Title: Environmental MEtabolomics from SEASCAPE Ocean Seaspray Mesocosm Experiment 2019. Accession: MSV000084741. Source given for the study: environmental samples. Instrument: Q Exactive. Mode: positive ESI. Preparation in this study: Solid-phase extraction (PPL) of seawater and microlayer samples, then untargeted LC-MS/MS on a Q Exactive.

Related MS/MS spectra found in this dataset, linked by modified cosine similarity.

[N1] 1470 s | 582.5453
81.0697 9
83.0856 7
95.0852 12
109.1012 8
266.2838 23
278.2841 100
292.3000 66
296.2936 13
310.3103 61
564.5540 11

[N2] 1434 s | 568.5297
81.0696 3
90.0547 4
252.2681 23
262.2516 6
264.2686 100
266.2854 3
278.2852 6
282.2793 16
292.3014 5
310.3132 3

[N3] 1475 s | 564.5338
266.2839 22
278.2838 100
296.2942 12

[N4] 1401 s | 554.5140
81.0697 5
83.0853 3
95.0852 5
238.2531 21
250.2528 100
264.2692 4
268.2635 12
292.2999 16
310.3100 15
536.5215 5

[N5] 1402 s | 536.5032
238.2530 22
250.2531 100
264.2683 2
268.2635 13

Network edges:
N1 vs N4: delta m/z 28.0313, +C2H4
N4 vs N5: delta m/z 18.0109, +H2O
N2 vs N4: delta m/z 14.0156, +CH2
N3 vs N5: delta m/z 28.0306, +C2H4

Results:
N1: Likely formula C36H71NO4 ([M+H]+, ion C36H72NO4+).
N4: Composition C34H68NO4+; not identified further.
N5: Likely formula C34H67NO4 ([M+H-H2O]+, ion C34H66NO3+). Class: Sphingolipids.
N2: Likely formula C35H69NO4 ([M+H]+, ion C35H70NO4+). Class: Sphingolipids.
N3: Fragment formulas: 278.2838 C19H36N+, 266.2839 C18H36N+. Likely formula C36H69NO3 ([M+H]+, ion C36H70NO3+). Class: Sphingolipids.
